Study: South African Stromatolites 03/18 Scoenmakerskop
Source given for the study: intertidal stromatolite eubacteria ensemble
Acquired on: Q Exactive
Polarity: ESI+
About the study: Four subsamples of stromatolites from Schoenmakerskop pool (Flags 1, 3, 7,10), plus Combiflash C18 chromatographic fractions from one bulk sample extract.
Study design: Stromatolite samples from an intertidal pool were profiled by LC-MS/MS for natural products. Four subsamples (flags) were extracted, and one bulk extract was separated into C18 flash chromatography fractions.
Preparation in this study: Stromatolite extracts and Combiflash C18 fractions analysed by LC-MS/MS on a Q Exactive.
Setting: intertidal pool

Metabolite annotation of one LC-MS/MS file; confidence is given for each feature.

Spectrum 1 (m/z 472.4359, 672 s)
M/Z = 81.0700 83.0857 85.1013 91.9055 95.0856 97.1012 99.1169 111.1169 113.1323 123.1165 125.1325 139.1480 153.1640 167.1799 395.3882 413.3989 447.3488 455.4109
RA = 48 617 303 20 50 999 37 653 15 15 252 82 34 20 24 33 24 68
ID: Composition C28H58NO4+; not identified further.
Peak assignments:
81.0700 = C6H9+
83.0857 = C6H11+
85.1013 = C6H13+
95.0856 = C7H11+
97.1012 = C7H13+
111.1169 = C8H15+
125.1325 = C9H17+
139.1480 = C10H19+
455.4109 = C28H55O4+ loss of NH3

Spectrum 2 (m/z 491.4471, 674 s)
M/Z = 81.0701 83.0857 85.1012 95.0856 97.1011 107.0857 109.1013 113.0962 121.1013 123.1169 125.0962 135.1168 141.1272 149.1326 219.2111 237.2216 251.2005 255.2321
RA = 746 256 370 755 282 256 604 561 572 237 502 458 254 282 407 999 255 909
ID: Best ion formula, uncertain: C32H59O3+.
Peak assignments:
81.0701 = C6H9+
83.0857 = C6H11+
85.1012 = C6H13+
95.0856 = C7H11+
97.1011 = C7H13+
107.0857 = C8H11+
109.1013 = C8H13+
113.0962 = C7H13O+
123.1169 = C9H15+
125.0962 = C8H13O+
135.1168 = C10H15+
141.1272 = C9H17O+
149.1326 = C11H17+
219.2111 = C16H27+
237.2216 = C16H29O+
251.2005 = C16H27O2+
255.2321 = C16H31O2+

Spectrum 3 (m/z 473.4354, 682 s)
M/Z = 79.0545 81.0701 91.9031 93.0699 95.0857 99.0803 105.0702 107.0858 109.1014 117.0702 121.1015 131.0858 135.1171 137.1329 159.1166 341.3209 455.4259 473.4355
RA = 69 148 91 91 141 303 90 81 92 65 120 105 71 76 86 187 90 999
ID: Best ion formula, uncertain: C32H57O2+.
Peak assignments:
79.0545 = C6H7+
81.0701 = C6H9+
93.0699 = C7H9+
95.0857 = C7H11+
99.0803 = C6H11O+
105.0702 = C8H9+
107.0858 = C8H11+
109.1014 = C8H13+
117.0702 = C9H9+
131.0858 = C10H11+
135.1171 = C10H15+
137.1329 = C10H17+
159.1166 = C12H15+
341.3209 = C25H41+
455.4259 = C32H55O+ loss of H2O
473.4355 = precursor

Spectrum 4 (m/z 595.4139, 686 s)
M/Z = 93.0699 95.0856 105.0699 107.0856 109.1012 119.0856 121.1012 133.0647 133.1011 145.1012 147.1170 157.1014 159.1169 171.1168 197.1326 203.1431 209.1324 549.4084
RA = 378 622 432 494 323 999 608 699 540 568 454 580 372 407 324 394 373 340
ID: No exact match. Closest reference: Astaxanthin, CC(C=CC=C(C)C=CC1C(C)C(=O)C(=O)CC1(C)C)=CC=CC=C(C)C=CC=C(C)C=CC1C(C)C(=O)C(=O)CC1(C)C ([M+H]+ 597.3938), shifted by -1.9793 (+CH2 -O). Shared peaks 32, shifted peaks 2. Likely C41H54O3, observed as [M+H]+. The scaffold is a hypothesis.
Peak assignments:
93.0699 = C7H9+
95.0856 = C7H11+
105.0699 = C8H9+
107.0856 = C8H11+
109.1012 = C8H13+
119.0856 = C9H11+
133.0647 = C9H9O+
133.1011 = C10H13+
145.1012 = C11H13+
147.1170 = C11H15+
157.1014 = C12H13+
159.1169 = C12H15+
171.1168 = C13H15+
197.1326 = C15H17+
209.1324 = C16H17+

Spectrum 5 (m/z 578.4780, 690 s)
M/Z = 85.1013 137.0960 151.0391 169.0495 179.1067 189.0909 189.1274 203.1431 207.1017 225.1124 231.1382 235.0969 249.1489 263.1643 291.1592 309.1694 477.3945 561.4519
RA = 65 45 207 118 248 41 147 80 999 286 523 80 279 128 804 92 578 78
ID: Likely formula C35H60O5 ([M+NH4]+, ion C35H64NO5+).
Peak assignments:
85.1013 = C6H13+
137.0960 = C9H13O+
151.0391 = C8H7O3+
169.0495 = C8H9O4+
179.1067 = C11H15O2+
189.0909 = C12H13O2+
189.1274 = C13H17O+
203.1431 = C14H19O+
207.1017 = C12H15O3+
225.1124 = C12H17O4+
231.1382 = C15H19O2+
235.0969 = C13H15O4+
249.1489 = C15H21O3+
263.1643 = C16H23O3+
291.1592 = C17H23O4+
309.1694 = C17H25O5+
477.3945 = C30H53O4+
561.4519 = C35H61O5+ loss of NH3

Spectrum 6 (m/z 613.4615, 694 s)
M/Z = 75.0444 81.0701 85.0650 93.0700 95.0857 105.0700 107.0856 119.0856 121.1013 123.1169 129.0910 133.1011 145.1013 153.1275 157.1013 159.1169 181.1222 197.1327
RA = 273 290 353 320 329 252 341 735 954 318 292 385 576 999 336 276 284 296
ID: C42H61O3+ fits the precursor and fragments; [M+H]+ of C42H60O3. Structure not assigned.
Peak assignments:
75.0444 = C3H7O2+
81.0701 = C6H9+
85.0650 = C5H9O+
93.0700 = C7H9+
95.0857 = C7H11+
105.0700 = C8H9+
107.0856 = C8H11+
119.0856 = C9H11+
123.1169 = C9H15+
129.0910 = C7H13O2+
133.1011 = C10H13+
145.1013 = C11H13+
153.1275 = C10H17O+
157.1013 = C12H13+
159.1169 = C12H15+
181.1222 = C11H17O2+
197.1327 = C15H17+

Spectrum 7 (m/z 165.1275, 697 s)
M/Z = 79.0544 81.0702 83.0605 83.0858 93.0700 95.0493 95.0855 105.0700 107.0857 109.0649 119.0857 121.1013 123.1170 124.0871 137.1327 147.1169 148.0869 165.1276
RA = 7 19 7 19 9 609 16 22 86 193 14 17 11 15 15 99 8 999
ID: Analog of Cashmeran (CC1C(C)(C)C2=C(C(=O)CCC2)C1(C)C); mass difference -42.0470, -C3H6. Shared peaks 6, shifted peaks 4. Ion C11H17O+, neutral C11H16O. The formula is firmer than the structure.
Peak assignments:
79.0544 = C6H7+ loss of C5H10O
81.0702 = C6H9+ loss of C5H8O
93.0700 = C7H9+ loss of C4H8O
95.0493 = C6H7O+ loss of C5H10
95.0855 = C7H11+ loss of C4H6O
105.0700 = C8H9+ loss of C3H8O
107.0857 = C8H11+ loss of C3H6O
109.0649 = C7H9O+ loss of C4H8
119.0857 = C9H11+ loss of C2H6O
147.1169 = C11H15+ loss of H2O
165.1276 = precursor

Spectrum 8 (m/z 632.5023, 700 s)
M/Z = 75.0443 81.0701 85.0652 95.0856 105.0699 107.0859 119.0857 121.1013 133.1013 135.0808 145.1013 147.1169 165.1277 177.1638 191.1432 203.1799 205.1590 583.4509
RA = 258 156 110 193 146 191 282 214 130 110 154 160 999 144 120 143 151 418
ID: Likely formula C42H62O3 ([M+NH4]+, ion C42H66NO3+).
Peak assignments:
75.0443 = C3H7O2+
81.0701 = C6H9+
85.0652 = C5H9O+
95.0856 = C7H11+
105.0699 = C8H9+
107.0859 = C8H11+
119.0857 = C9H11+
133.1013 = C10H13+
135.0808 = C9H11O+
145.1013 = C11H13+
147.1169 = C11H15+
165.1277 = C11H17O+
177.1638 = C13H21+
191.1432 = C13H19O+
203.1799 = C15H23+
205.1590 = C14H21O+
583.4509 = C41H59O2+ loss of CH7NO

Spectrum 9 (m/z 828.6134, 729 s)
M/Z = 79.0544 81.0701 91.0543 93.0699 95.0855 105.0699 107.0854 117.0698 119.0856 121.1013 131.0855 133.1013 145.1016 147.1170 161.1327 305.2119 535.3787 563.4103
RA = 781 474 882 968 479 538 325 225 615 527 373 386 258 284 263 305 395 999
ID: Lipid: TG 50:12 (C53H78O6, [M+NH4]+). Sum composition; the individual chains are not resolved.
Peak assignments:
79.0544 = C6H7+
81.0701 = C6H9+
91.0543 = C7H7+
93.0699 = C7H9+
95.0855 = C7H11+
105.0699 = C8H9+
107.0854 = C8H11+
117.0698 = C9H9+
119.0856 = C9H11+
131.0855 = C10H11+
133.1013 = C10H13+
145.1016 = C11H13+
147.1170 = C11H15+
161.1327 = C12H17+
305.2119 = C19H29O3+
535.3787 = C35H51O4+
563.4103 = C37H55O4+

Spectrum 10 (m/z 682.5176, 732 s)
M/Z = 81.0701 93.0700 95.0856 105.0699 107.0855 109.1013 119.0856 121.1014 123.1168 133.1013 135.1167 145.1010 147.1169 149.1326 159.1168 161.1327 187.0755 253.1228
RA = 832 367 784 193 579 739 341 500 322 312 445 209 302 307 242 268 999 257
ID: Likely formula C46H64O3 ([M+NH4]+, ion C46H68NO3+).
Peak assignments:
81.0701 = C6H9+
93.0700 = C7H9+
95.0856 = C7H11+
105.0699 = C8H9+
107.0855 = C8H11+
109.1013 = C8H13+
119.0856 = C9H11+
123.1168 = C9H15+
133.1013 = C10H13+
135.1167 = C10H15+
145.1010 = C11H13+
147.1169 = C11H15+
149.1326 = C11H17+
159.1168 = C12H15+
161.1327 = C12H17+
187.0755 = C12H11O2+
253.1228 = C17H17O2+

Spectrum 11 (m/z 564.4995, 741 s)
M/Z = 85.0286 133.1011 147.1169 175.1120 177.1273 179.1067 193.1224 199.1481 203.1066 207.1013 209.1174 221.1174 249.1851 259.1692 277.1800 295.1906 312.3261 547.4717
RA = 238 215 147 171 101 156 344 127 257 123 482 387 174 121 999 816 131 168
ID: Likely formula C35H62O4 ([M+NH4]+, ion C35H66NO4+).
Peak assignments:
85.0286 = C4H5O2+
133.1011 = C10H13+
147.1169 = C11H15+
175.1120 = C12H15O+
177.1273 = C12H17O+
179.1067 = C11H15O2+
193.1224 = C12H17O2+
199.1481 = C15H19+
203.1066 = C13H15O2+
207.1013 = C12H15O3+
209.1174 = C12H17O3+
221.1174 = C13H17O3+
249.1851 = C16H25O2+
259.1692 = C17H23O2+
277.1800 = C17H25O3+
295.1906 = C17H27O4+
312.3261 = C20H42NO+
547.4717 = C35H63O4+ loss of NH3

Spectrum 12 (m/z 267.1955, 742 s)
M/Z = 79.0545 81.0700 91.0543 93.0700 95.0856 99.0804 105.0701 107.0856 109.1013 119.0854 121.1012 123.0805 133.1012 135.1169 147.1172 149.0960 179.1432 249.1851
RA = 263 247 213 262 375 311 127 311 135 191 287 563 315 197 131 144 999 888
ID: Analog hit: FA 18:3;O | [M+H]+ | delta -28.0313 | -C2H4. (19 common, 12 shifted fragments) Likely C16H26O3, observed as [M+H]+. Treat the relationship as a lead only.
Peak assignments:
79.0545 = C6H7+
81.0700 = C6H9+
91.0543 = C7H7+
93.0700 = C7H9+
95.0856 = C7H11+
99.0804 = C6H11O+
105.0701 = C8H9+
107.0856 = C8H11+
109.1013 = C8H13+
119.0854 = C9H11+
123.0805 = C8H11O+
133.1012 = C10H13+
135.1169 = C10H15+
147.1172 = C11H15+
149.0960 = C10H13O+
179.1432 = C12H19O+ loss of C4H8O2
249.1851 = C16H25O2+ loss of H2O

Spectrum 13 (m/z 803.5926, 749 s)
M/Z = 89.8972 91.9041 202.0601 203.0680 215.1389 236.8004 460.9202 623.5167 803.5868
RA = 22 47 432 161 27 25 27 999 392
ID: Unknown.

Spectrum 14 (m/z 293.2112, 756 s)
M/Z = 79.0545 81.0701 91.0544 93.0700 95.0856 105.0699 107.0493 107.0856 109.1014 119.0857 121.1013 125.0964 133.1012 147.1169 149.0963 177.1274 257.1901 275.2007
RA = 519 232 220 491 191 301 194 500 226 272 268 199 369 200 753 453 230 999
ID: Composition C18H29O3+; not identified further. Class: Fatty Acyls.
Peak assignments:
79.0545 = C6H7+
81.0701 = C6H9+
91.0544 = C7H7+
93.0700 = C7H9+
95.0856 = C7H11+
105.0699 = C8H9+
107.0493 = C7H7O+
107.0856 = C8H11+
109.1014 = C8H13+
119.0857 = C9H11+
125.0964 = C8H13O+
133.1012 = C10H13+
147.1169 = C11H15+
149.0963 = C10H13O+
177.1274 = C12H17O+
257.1901 = C18H25O+ loss of 2 H2O
275.2007 = C18H27O2+ loss of H2O

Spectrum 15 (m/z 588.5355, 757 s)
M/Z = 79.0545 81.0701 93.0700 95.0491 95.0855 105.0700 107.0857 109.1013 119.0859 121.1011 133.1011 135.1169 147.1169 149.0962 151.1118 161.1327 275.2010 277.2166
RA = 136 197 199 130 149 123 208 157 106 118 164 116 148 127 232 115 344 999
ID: Precursor ion composition C38H70NO3+; no structure assigned.
Peak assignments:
79.0545 = C6H7+
81.0701 = C6H9+
93.0700 = C7H9+
95.0491 = C6H7O+
95.0855 = C7H11+
105.0700 = C8H9+
107.0857 = C8H11+
109.1013 = C8H13+
119.0859 = C9H11+
133.1011 = C10H13+
135.1169 = C10H15+
147.1169 = C11H15+
149.0962 = C10H13O+
151.1118 = C10H15O+
161.1327 = C12H17+
275.2010 = C18H27O2+
277.2166 = C18H29O2+

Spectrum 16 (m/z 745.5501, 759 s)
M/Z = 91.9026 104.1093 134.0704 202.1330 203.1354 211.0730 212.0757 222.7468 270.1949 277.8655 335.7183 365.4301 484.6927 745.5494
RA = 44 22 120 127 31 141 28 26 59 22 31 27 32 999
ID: No annotation.

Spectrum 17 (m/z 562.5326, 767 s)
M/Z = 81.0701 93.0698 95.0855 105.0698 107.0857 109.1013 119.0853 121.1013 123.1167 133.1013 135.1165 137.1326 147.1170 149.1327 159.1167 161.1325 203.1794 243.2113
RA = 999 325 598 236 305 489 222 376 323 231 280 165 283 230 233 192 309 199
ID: Composition C40H68N+; not identified further.
Peak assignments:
81.0701 = C6H9+
93.0698 = C7H9+
95.0855 = C7H11+
105.0698 = C8H9+
107.0857 = C8H11+
109.1013 = C8H13+
119.0853 = C9H11+
123.1167 = C9H15+
133.1013 = C10H13+
135.1165 = C10H15+
137.1326 = C10H17+
147.1170 = C11H15+
149.1327 = C11H17+
159.1167 = C12H15+
161.1325 = C12H17+
203.1794 = C15H23+
243.2113 = C18H27+

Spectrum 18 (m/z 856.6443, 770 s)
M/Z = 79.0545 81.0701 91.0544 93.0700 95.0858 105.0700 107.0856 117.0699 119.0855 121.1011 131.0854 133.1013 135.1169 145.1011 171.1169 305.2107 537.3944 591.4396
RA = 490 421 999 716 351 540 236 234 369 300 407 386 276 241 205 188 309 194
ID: Likely formula C55H82O6 ([M+NH4]+, ion C55H86NO6+). Class: Glycerolipids.
Peak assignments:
79.0545 = C6H7+
81.0701 = C6H9+
91.0544 = C7H7+
93.0700 = C7H9+
95.0858 = C7H11+
105.0700 = C8H9+
107.0856 = C8H11+
117.0699 = C9H9+
119.0855 = C9H11+
131.0854 = C10H11+
133.1013 = C10H13+
135.1169 = C10H15+
145.1011 = C11H13+
171.1169 = C13H15+
305.2107 = C19H29O3+
537.3944 = C35H53O4+
591.4396 = C39H59O4+

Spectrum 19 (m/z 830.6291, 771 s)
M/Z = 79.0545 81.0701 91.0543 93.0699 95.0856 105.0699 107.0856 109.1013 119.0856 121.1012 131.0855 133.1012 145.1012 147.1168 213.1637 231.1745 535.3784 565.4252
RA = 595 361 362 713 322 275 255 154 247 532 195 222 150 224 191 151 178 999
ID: Lipid: TG 50:11 (C53H80O6, [M+NH4]+).
Peak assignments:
79.0545 = C6H7+
81.0701 = C6H9+
91.0543 = C7H7+
93.0699 = C7H9+
95.0856 = C7H11+
105.0699 = C8H9+
107.0856 = C8H11+
109.1013 = C8H13+
119.0856 = C9H11+
131.0855 = C10H11+
133.1012 = C10H13+
145.1012 = C11H13+
147.1168 = C11H15+
213.1637 = C16H21+
231.1745 = C16H23O+
535.3784 = C35H51O4+
565.4252 = C37H57O4+

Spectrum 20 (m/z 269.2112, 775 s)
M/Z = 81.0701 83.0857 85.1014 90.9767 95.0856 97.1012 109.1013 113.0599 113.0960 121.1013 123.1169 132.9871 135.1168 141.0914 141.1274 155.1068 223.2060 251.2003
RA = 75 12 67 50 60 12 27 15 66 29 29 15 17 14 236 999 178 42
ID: Composition C16H29O3+; not identified further.
Peak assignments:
81.0701 = C6H9+
85.1014 = C6H13+
95.0856 = C7H11+
113.0960 = C7H13O+
141.1274 = C9H17O+
155.1068 = C9H15O2+
223.2060 = C15H27O+ loss of CH2O2
251.2003 = C16H27O2+ loss of H2O

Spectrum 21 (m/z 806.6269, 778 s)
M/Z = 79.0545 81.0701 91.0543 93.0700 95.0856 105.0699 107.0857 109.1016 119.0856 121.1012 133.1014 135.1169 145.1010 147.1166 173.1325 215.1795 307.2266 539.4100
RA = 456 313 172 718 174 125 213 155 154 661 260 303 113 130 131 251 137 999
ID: [M+NH4]+ of TG 48:9, C51H80O6 (rule-based lipid annotation). Only the total of carbons and double bonds is known.
Peak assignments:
79.0545 = C6H7+
81.0701 = C6H9+
91.0543 = C7H7+
93.0700 = C7H9+
95.0856 = C7H11+
105.0699 = C8H9+
107.0857 = C8H11+
109.1016 = C8H13+
119.0856 = C9H11+
133.1014 = C10H13+
135.1169 = C10H15+
145.1010 = C11H13+
147.1166 = C11H15+
173.1325 = C13H17+
215.1795 = C16H23+
307.2266 = C19H31O3+
539.4100 = C35H55O4+

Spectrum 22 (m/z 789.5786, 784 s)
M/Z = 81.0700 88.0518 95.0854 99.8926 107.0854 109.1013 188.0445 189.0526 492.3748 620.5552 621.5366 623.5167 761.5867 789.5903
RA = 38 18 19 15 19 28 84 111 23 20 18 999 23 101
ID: No annotation.

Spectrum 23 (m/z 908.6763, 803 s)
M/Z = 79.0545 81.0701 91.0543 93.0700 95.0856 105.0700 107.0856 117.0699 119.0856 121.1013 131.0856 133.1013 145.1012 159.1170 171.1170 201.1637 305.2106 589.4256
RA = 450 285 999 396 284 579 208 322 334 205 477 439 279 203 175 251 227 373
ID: triacylglycerol; TG 56:14; C59H86O6; [M+NH4]+.
Peak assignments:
79.0545 = C6H7+
81.0701 = C6H9+
91.0543 = C7H7+
93.0700 = C7H9+
95.0856 = C7H11+
105.0700 = C8H9+
107.0856 = C8H11+
117.0699 = C9H9+
119.0856 = C9H11+
131.0856 = C10H11+
133.1013 = C10H13+
145.1012 = C11H13+
159.1170 = C12H15+
171.1170 = C13H15+
201.1637 = C15H21+
305.2106 = C19H29O3+
589.4256 = C39H57O4+

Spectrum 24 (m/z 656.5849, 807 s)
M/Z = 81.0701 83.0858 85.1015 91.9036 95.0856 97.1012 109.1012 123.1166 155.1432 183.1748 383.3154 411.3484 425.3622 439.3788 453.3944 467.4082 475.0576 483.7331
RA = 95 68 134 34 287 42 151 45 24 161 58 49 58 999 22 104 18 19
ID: triacylglycerol; TG 36:0; C39H74O6; [M+NH4]+.
Peak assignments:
81.0701 = C6H9+
83.0858 = C6H11+
85.1015 = C6H13+
95.0856 = C7H11+
97.1012 = C7H13+
109.1012 = C8H13+
123.1166 = C9H15+
183.1748 = C12H23O+
383.3154 = C23H43O4+
411.3484 = C25H47O4+
425.3622 = C26H49O4+
439.3788 = C27H51O4+
467.4082 = C29H55O4+

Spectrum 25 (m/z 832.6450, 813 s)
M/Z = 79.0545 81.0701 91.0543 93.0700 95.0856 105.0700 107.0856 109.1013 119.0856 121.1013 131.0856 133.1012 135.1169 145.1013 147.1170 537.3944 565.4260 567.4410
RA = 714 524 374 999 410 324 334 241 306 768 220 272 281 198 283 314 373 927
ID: Level 3: TG 50:10 | C53H82O6 | [M+NH4]+. Sum composition; the individual chains are not resolved.
Peak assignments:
79.0545 = C6H7+
81.0701 = C6H9+
91.0543 = C7H7+
93.0700 = C7H9+
95.0856 = C7H11+
105.0700 = C8H9+
107.0856 = C8H11+
109.1013 = C8H13+
119.0856 = C9H11+
131.0856 = C10H11+
133.1012 = C10H13+
135.1169 = C10H15+
145.1013 = C11H13+
147.1170 = C11H15+
537.3944 = C35H53O4+
565.4260 = C37H57O4+
567.4410 = C37H59O4+
